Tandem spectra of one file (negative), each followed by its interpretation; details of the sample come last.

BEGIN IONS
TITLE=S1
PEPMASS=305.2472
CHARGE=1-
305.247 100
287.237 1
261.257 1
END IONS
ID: Composition C20H33O2-; not identified further. Likely class: Fatty Acyls. RT = 131 s CE 30.
Peaks:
  261.257 = C19H33- loss of CO2
  287.237 = C20H31O- loss of H2O
  305.247 = C20H33O2- precursor

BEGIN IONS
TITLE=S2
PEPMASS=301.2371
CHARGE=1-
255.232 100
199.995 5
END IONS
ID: Composition C17H33O4-; not identified further. RT = 140 s CE 30.
Peaks:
  255.232 = C16H31O2- loss of CH2O2

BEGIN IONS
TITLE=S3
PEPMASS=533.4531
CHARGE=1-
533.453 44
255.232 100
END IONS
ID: Composition C32H62NaO4-; not identified further. Another ion of the same compound would help confirm this. RT = 142 s CE 30.
Peaks:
  255.232 = C16H31O2-
  533.453 = C32H62NaO4- precursor

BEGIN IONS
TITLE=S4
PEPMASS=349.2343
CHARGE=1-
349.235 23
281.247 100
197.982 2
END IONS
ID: Composition C19H34NaO4-; not identified further. Another ion of the same compound would help confirm this. RT = 155 s CE 30.
Peaks:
  281.247 = C18H33O2- loss of CHNaO2
  349.235 = C19H34NaO4- precursor

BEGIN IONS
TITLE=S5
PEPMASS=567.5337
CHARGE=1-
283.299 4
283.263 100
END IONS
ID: Composition C36H71O4-; not identified further. RT = 194 s CE 30.
Peaks:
  283.263 = C18H35O2-

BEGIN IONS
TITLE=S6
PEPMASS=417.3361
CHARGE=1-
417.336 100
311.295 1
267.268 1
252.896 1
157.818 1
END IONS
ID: Composition C27H45O3-; not identified further. RT = 267 s CE 30.
Candidates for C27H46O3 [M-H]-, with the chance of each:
  octadecyl 3-(4-hydroxyphenyl)propanoate, CCCCCCCCCCCCCCCCCCOC(=O)CCc1ccc(O)cc1: 0.23
  octadecyl 3-(2-hydroxyphenyl)propanoate, CCCCCCCCCCCCCCCCCCOC(=O)CCc1ccccc1O: 0.04
  octadecyl 3-(3-hydroxyphenyl)propanoate, CCCCCCCCCCCCCCCCCCOC(=O)CCc1cccc(O)c1: 0.03
  not listed: 0.70
Peaks:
  267.268 = C18H35O-
  311.295 = C20H39O2-
  417.336 = C27H45O3- precursor

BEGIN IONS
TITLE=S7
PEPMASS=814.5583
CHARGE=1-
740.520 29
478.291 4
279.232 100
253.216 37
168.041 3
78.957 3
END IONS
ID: PC 16:1_18:2, C42H78NO8P, [M+CH3COO]-; phosphatidylcholine by its class-specific fragments. RT = 276 s CE 30.
Peaks:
  253.216 = C16H29O2-
  279.232 = C18H31O2-
  740.520 = C41H75NO8P- loss of C3H6O2

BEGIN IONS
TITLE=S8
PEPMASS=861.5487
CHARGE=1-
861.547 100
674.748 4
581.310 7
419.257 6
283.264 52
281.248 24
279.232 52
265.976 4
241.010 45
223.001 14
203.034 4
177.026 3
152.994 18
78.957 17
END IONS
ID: Lipid: PI 36:2 (C45H83O13P, [M-H]-). Sum composition; the individual chains are not resolved. RT = 277 s CE 30.
Peaks:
  152.994 = C3H6O5P-
  203.034 = C11H7O4-
  223.001 = C6H8O7P-
  241.010 = C6H10O8P-
  279.232 = C18H31O2-
  281.248 = C18H33O2-
  283.264 = C18H35O2-
  419.257 = C28H35O3-
  861.547 = C45H82O13P- precursor

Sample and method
Sample origin: Homo sapiens
Instrument: Thermo Q Exactive Plus Orbitrap
Time: time point 17
Material: jejunum lumen supernatant
Method: CSH, negative mode
Sample metadata: factor: Time point 17
Title: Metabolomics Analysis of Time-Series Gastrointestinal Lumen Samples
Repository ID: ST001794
